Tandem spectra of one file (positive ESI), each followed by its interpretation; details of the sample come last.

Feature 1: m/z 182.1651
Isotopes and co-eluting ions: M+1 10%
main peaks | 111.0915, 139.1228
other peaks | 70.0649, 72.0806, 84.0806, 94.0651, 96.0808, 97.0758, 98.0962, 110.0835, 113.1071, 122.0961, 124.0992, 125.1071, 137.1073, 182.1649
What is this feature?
C10H20N3+; most likely C10H19N3 as [M+H]+. No structure assigned. Estimated probability 0.82. Retention 18.4 min. Collision energy 40.
Peak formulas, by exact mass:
- 182.1649: C10H20N3+ (precursor)
- 139.1228: C8H15N2+ (C2H5N lost)
- 111.0915: C6H11N2+ (C4H9N lost)
- 98.0962: C6H12N+ (C4H8N2 lost)
- 97.0758: C5H9N2+ (C5H11N lost)
- 96.0808: C6H10N+ (C4H10N2 lost)
- 72.0806: C4H10N+
- 70.0649: C4H8N+

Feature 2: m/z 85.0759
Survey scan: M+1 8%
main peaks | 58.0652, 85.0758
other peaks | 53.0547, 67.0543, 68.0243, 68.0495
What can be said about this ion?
C4H9N2+; most likely C4H8N2 as [M+H]+. No structure assigned. Estimated probability 0.97. Retention 18.4 min. Collision energy 40.
Peak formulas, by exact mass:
- 85.0758: C4H9N2+ (precursor)
- 68.0495: C4H6N+ (NH3 lost)
- 58.0652: C3H8N+ (HCN lost)

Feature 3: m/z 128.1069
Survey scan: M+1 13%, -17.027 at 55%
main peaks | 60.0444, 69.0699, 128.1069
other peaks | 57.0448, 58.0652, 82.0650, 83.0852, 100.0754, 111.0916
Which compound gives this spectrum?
Composition C7H14NO+; not identified further. Estimated probability 1.00. Retention 18.4 min. Collision energy 40.
Peak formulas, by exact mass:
- 128.1069: C7H14NO+ (precursor)
- 100.0754: C5H10NO+ (C2H4 lost)
- 83.0852: C6H11+ (CH3NO lost)
- 82.0650: C5H8N+ (C2H6O lost)
- 69.0699: C5H9+ (C2H5NO lost)
- 60.0444: C2H6NO+ (C5H8 lost)
- 58.0652: C3H8N+ (C4H6O lost)
Candidates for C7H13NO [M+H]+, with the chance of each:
- 17% N-cyclopentylacetamide, CC(=O)NC1CCCC1
- 4% 2,4,4-trimethyl-5,6-dihydro-1,3-oxazine, CC1=NC(C)(C)CCO1
- 79% none of these

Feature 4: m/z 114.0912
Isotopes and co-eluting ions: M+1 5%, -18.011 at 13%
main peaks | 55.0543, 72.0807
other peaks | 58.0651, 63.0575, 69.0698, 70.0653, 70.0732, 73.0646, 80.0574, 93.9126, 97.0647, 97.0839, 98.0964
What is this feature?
Composition C6H12NO+; not identified further. Estimated probability 0.99. Retention 18.4 min. Collision energy 40.
Peak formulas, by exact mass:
- 97.0647: C6H9O+ (NH3 lost)
- 72.0807: C4H10N+ (C2H2O lost)
- 69.0698: C5H9+ (CH3NO lost)
- 55.0543: C4H7+ (C2H5NO lost)

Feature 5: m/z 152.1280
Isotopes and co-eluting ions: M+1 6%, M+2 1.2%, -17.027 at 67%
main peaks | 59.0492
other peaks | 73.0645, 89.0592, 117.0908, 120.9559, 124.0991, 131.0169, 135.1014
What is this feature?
C6H18NO3+; most likely C6H14O3 as [M+NH4]+. No structure assigned. Class: Organooxygen compounds. Estimated probability 0.98. Retention 18.4 min. Collision energy 40.
Peak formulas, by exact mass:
- 135.1014: C6H15O3+ (NH3 lost)
- 117.0908: C6H13O2+ (H2O + NH3 lost)
- 73.0645: C4H9O+ (C2H9NO2 lost)
- 59.0492: C3H7O+ (C3H11NO2 lost)

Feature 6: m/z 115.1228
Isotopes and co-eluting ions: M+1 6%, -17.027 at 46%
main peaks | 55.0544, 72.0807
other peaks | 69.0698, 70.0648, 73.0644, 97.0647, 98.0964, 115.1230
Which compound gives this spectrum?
C6H15N2+; most likely C6H14N2 as [M+H]+. No structure assigned. Estimated probability 0.72. Retention 18.4 min. Collision energy 40.
Peak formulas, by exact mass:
- 115.1230: C6H15N2+ (precursor)
- 98.0964: C6H12N+ (NH3 lost)
- 72.0807: C4H10N+ (C2H5N lost)
- 69.0698: C5H9+ (CH6N2 lost)
- 55.0544: C4H7+ (C2H8N2 lost)

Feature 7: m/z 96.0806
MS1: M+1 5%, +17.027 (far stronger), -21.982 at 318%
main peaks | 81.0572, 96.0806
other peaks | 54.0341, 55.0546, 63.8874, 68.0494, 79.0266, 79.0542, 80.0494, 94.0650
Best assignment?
C6H10N+; most likely C6H9N as [M+H]+. No structure assigned. Estimated probability 0.94. Retention 18.4 min. Collision energy 40.
Peak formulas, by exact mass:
- 96.0806: C6H10N+ (precursor)
- 80.0494: C5H6N+ (CH4 lost)
- 79.0542: C6H7+ (NH3 lost)
- 68.0494: C4H6N+ (C2H4 lost)
- 55.0546: C4H7+ (C2H3N lost)
- 54.0341: C3H4N+ (C3H6 lost)
Candidates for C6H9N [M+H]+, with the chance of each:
- 14% 2,5-Dimethyl-1H-pyrrole, Cc1ccc(C)[nH]1
- 6% 2,4-dimethyl-1H-pyrrole, Cc1c[nH]c(C)c1
- 5% 2,3-dimethyl-1H-pyrrole, Cc1cc[nH]c1C
- 3% 3,4-dimethyl-1H-pyrrole, Cc1c[nH]cc1C
- 72% none of these

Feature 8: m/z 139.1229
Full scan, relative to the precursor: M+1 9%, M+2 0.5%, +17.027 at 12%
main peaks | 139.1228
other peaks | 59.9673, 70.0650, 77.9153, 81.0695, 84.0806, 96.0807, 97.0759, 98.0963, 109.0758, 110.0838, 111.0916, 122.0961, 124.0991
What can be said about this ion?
Composition C8H15N2+; not identified further. Estimated probability 0.98. Retention 18.4 min. Collision energy 40.
Peak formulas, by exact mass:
- 139.1228: C8H15N2+ (precursor)
- 122.0961: C8H12N+ (NH3 lost)
- 111.0916: C6H11N2+ (C2H4 lost)
- 109.0758: C6H9N2+ (C2H6 lost)
- 98.0963: C6H12N+ (C2H3N lost)
- 97.0759: C5H9N2+ (C3H6 lost)
- 96.0807: C6H10N+ (C2H5N lost)
- 84.0806: C5H10N+ (C3H5N lost)
- 81.0695: C6H9+ (C2H6N2 lost)
- 70.0650: C4H8N+ (C4H7N lost)

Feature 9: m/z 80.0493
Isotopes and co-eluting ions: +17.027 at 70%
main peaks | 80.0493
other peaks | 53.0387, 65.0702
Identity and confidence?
Composition C5H6N+; not identified further. This ion alone may not settle the call. Estimated probability 0.98. Retention 18.4 min. Collision energy 40.
Peak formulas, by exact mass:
- 80.0493: C5H6N+ (precursor)
- 53.0387: C4H5+ (HCN lost)

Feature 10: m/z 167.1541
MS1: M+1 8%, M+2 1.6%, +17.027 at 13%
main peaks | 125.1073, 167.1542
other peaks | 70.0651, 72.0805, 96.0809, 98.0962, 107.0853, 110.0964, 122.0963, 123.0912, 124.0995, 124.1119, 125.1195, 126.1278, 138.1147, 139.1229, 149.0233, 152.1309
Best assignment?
Composition C10H19N2+; not identified further. Estimated probability 1.00. Retention 18.4 min. Collision energy 40.
Peak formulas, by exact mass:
- 167.1542: C10H19N2+ (precursor)
- 139.1229: C8H15N2+ (C2H4 lost)
- 126.1278: C8H16N+ (C2H3N lost)
- 125.1073: C7H13N2+ (C3H6 lost)
- 124.1119: C8H14N+ (C2H5N lost)
- 123.0912: C7H11N2+ (C3H8 lost)
- 122.0963: C8H12N+ (C2H7N lost)
- 110.0964: C7H12N+ (C3H7N lost)
- 107.0853: C8H11+ (C2H8N2 lost)
- 98.0962: C6H12N+ (C4H7N lost)
- 96.0809: C6H10N+ (C4H9N lost)
- 72.0805: C4H10N+ (C6H9N lost)
- 70.0651: C4H8N+ (C6H11N lost)

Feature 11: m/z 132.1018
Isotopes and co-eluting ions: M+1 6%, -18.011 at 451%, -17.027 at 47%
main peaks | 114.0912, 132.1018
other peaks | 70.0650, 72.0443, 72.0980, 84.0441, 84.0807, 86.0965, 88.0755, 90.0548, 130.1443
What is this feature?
Level 3: C6H13NO2 | [M+H]+ | 4-(2-Hydroxyethyl)morpholine or isomer | OCCN1CCOCC1. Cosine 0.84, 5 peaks. Retention 18.4 min. Collision energy 40.
Peak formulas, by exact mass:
- 132.1018: C6H14NO2+ (precursor)
- 114.0912: C6H12NO+ (H2O lost)
- 88.0755: C4H10NO+ (C2H4O lost)
- 86.0965: C5H12N+ (CH2O2 lost)
- 84.0807: C5H10N+ (CH4O2 lost)
- 70.0650: C4H8N+ (C2H6O2 lost)

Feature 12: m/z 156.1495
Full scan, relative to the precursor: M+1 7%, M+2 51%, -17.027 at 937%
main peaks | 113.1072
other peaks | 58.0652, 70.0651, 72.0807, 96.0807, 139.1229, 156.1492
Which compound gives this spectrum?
C8H18N3+; most likely C8H17N3 as [M+H]+. No structure assigned. Estimated probability 0.89. Retention 18.4 min. Collision energy 40.
Peak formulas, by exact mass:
- 156.1492: C8H18N3+ (precursor)
- 113.1072: C6H13N2+ (C2H5N lost)
- 96.0807: C6H10N+ (C2H8N2 lost)
- 70.0651: C4H8N+ (C4H10N2 lost)
Candidates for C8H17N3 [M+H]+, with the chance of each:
- 10% 1-[2-(aziridin-1-yl)ethyl]piperazine, C1CN(CCN2CC2)CCN1
- 90% none of these

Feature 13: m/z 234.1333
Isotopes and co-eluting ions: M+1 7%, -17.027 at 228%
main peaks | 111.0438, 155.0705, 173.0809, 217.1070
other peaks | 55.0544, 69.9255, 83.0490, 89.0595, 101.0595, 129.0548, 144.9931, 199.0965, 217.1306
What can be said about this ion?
Composition C10H20NO5+; not identified further. Estimated probability 1.00. Retention 18.4 min. Collision energy 40.
Peak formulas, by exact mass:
- 217.1070: C10H17O5+ (NH3 lost)
- 199.0965: C10H15O4+ (H2O + NH3 lost)
- 173.0809: C8H13O4+ (C2H7NO lost)
- 155.0705: C8H11O3+ (C2H9NO2 lost)
- 129.0548: C6H9O3+
- 111.0438: C6H7O2+
- 101.0595: C5H9O2+
- 89.0595: C4H9O2+
- 83.0490: C5H7O+

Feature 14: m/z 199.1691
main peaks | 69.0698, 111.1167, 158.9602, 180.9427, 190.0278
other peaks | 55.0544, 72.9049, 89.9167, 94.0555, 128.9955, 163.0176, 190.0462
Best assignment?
Composition C12H23O2+; not identified further. Estimated probability 0.97. Retention 18.4 min. Collision energy 40.
Peak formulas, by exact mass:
- 111.1167: C8H15+ (C4H8O2 lost)
- 69.0698: C5H9+
- 55.0544: C4H7+

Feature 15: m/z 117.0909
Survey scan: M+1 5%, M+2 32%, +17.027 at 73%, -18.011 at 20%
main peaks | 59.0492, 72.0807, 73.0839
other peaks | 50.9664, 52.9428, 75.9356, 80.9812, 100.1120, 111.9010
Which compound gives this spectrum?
Composition C6H13O2+; not identified further. Estimated probability 0.99. Retention 18.4 min. Collision energy 40.
Peak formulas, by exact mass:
- 59.0492: C3H7O+ (C3H6O lost)

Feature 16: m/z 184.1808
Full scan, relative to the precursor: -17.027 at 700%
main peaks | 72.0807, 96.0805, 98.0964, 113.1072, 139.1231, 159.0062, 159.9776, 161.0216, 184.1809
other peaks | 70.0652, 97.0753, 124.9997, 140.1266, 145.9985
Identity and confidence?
Composition C10H22N3+; not identified further. Estimated probability 0.99. Retention 18.5 min. Collision energy 40.
Peak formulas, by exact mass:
- 184.1809: C10H22N3+ (precursor)
- 139.1231: C8H15N2+ (C2H7N lost)
- 113.1072: C6H13N2+ (C4H9N lost)
- 98.0964: C6H12N+ (C4H10N2 lost)
- 97.0753: C5H9N2+ (C5H13N lost)
- 96.0805: C6H10N+ (C4H12N2 lost)
- 72.0807: C4H10N+
- 70.0652: C4H8N+
Candidates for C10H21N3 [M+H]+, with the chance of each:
- 12% N'-(3,4,5,6-tetrahydro-2H-azepin-7-yl)butane-1,4-diamine, NCCCCNC1=NCCCCC1
- 88% none of these

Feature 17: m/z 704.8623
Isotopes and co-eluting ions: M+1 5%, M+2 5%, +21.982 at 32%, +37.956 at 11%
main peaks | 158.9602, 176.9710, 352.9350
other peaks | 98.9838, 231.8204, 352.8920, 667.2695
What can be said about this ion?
Not annotated. Retention 18.5 min. Collision energy 40.

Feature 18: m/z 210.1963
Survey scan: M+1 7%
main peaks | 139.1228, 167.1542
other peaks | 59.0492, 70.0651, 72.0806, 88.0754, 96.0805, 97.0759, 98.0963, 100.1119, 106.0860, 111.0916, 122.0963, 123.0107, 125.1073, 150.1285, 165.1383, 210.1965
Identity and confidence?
Composition C12H24N3+; not identified further. Estimated probability 0.98. Retention 18.5 min. Collision energy 40.
Peak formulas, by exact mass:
- 210.1965: C12H24N3+ (precursor)
- 167.1542: C10H19N2+ (C2H5N lost)
- 139.1228: C8H15N2+ (C4H9N lost)
- 125.1073: C7H13N2+ (C5H11N lost)
- 111.0916: C6H11N2+ (C6H13N lost)
- 100.1119: C6H14N+
- 98.0963: C6H12N+
- 97.0759: C5H9N2+
- 72.0806: C4H10N+
- 70.0651: C4H8N+

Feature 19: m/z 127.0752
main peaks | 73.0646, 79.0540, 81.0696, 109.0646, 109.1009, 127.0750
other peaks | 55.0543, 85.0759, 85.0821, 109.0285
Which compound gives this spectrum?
C7H11O2+; most likely C7H10O2 as [M+H]+. No structure assigned. Estimated probability 0.99. Retention 18.5 min. Collision energy 40.
Peak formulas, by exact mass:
- 127.0750: C7H11O2+ (precursor)
- 109.0646: C7H9O+ (H2O lost)
- 81.0696: C6H9+ (CH2O2 lost)
- 79.0540: C6H7+ (CH4O2 lost)
- 73.0646: C4H9O+ (C3H2O lost)
- 55.0543: C4H7+ (C3H4O2 lost)

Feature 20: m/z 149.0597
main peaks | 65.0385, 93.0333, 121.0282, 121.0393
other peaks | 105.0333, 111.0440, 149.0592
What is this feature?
Composition C9H9O2+; not identified further. Estimated probability 1.00. Retention 18.5 min. Collision energy 40.
Peak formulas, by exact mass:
- 149.0592: C9H9O2+ (precursor)
- 121.0282: C7H5O2+ (C2H4 lost)
- 111.0440: C6H7O2+ (C3H2 lost)
- 105.0333: C7H5O+ (C2H4O lost)
- 93.0333: C6H5O+ (C3H4O lost)
- 65.0385: C5H5+ (C4H4O2 lost)
Candidates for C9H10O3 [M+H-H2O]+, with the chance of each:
- 20% Ethyl salicylate, CCOC(=O)c1ccccc1O
- 3% 2-Ethoxybenzoic acid, CCOc1ccccc1C(=O)O
- 77% none of these

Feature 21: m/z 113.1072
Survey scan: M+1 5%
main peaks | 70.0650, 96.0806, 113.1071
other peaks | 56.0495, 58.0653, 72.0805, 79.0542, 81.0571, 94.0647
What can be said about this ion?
Composition C6H13N2+; not identified further. Estimated probability 1.00. Retention 18.5 min. Collision energy 40.
Peak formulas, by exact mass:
- 113.1071: C6H13N2+ (precursor)
- 96.0806: C6H10N+ (NH3 lost)
- 70.0650: C4H8N+ (C2H5N lost)
- 58.0653: C3H8N+ (C3H5N lost)
- 56.0495: C3H6N+ (C3H7N lost)

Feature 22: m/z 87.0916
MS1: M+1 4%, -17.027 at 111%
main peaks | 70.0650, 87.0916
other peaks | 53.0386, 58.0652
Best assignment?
Composition C4H11N2+; not identified further. This ion alone may not settle the call. Estimated probability 0.97. Retention 18.5 min. Collision energy 40.
Peak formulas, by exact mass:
- 87.0916: C4H11N2+ (precursor)
- 70.0650: C4H8N+ (NH3 lost)

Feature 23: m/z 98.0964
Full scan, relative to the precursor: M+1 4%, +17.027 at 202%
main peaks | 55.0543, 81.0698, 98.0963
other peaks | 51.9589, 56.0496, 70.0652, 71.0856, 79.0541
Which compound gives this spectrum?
Composition C6H12N+; not identified further. Estimated probability 0.99. Retention 18.5 min. Collision energy 40.
Peak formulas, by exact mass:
- 98.0963: C6H12N+ (precursor)
- 81.0698: C6H9+ (NH3 lost)
- 71.0856: C5H11+ (HCN lost)
- 70.0652: C4H8N+ (C2H4 lost)
- 56.0496: C3H6N+ (C3H6 lost)
- 55.0543: C4H7+ (C2H5N lost)

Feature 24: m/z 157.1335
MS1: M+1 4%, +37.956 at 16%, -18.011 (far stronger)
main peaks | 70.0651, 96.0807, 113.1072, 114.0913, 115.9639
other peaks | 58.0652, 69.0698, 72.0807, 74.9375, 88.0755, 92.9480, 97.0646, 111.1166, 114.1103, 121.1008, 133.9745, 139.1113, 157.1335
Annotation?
Composition C8H17N2O+; not identified further. Estimated probability 0.99. Retention 18.5 min. Collision energy 40.
Peak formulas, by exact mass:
- 157.1335: C8H17N2O+ (precursor)
- 114.0913: C6H12NO+ (C2H5N lost)
- 113.1072: C6H13N2+ (C2H4O lost)
- 96.0807: C6H10N+ (C2H7NO lost)
- 72.0807: C4H10N+ (C4H7NO lost)
- 70.0651: C4H8N+ (C4H9NO lost)
- 69.0698: C5H9+ (C3H8N2O lost)

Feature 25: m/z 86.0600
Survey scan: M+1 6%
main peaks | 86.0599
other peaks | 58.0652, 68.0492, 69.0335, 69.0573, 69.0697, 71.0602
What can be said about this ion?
Composition C4H8NO+; not identified further. Estimated probability 1.00. Retention 18.5 min. Collision energy 40.
Peak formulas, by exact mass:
- 86.0599: C4H8NO+ (precursor)
- 69.0335: C4H5O+ (NH3 lost)
- 68.0492: C4H6N+ (H2O lost)
- 58.0652: C3H8N+ (CO lost)

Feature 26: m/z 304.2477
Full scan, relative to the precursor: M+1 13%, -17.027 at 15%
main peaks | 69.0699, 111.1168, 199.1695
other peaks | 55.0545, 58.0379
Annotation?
Composition C16H34NO4+; not identified further. Class: Carboxylic acids and derivatives. Estimated probability 1.00. Retention 18.5 min. Collision energy 40.
Peak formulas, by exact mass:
- 199.1695: C12H23O2+
- 111.1168: C8H15+
- 69.0699: C5H9+
- 55.0545: C4H7+

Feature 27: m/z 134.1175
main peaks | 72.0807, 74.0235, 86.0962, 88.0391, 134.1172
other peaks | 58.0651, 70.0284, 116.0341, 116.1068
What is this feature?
C6H16NO2+; most likely C6H15NO2 as [M+H]+. No structure assigned. Estimated probability 0.97. Retention 18.5 min. Collision energy 40.
Peak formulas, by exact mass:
- 134.1172: C6H16NO2+ (precursor)
- 116.1068: C6H14NO+ (H2O lost)
- 86.0962: C5H12N+ (CH4O2 lost)
- 72.0807: C4H10N+ (C2H6O2 lost)
- 58.0651: C3H8N+ (C3H8O2 lost)
Candidates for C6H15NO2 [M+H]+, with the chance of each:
- 10% 2-(propylamino)propane-1,1-diol, CCCNC(C)C(O)O
- 90% none of these

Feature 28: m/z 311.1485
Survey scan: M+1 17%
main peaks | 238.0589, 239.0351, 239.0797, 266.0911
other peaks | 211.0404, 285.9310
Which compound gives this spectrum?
Not annotated. Retention 18.5 min. Collision energy 40.

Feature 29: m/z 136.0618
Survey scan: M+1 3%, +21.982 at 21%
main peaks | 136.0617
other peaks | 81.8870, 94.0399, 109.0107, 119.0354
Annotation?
Composition C5H6N5+; not identified further. Class: Imidazopyrimidines. Estimated probability 1.00. Retention 18.5 min. Collision energy 40.
Peak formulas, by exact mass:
- 136.0617: C5H6N5+ (precursor)
- 119.0354: C5H3N4+ (NH3 lost)
- 94.0399: C4H4N3+ (CH2N2 lost)

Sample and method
Mass spectrometer: Thermo Q Exactive HF-X Orbitrap
Run details: method: data-dependent MS/MS, positive mode; run type: pooled QC; material: Brain; chromatography: HILIC; SeQuant ZIC- pHILIC (150 x 2.1mm,5um)
Project: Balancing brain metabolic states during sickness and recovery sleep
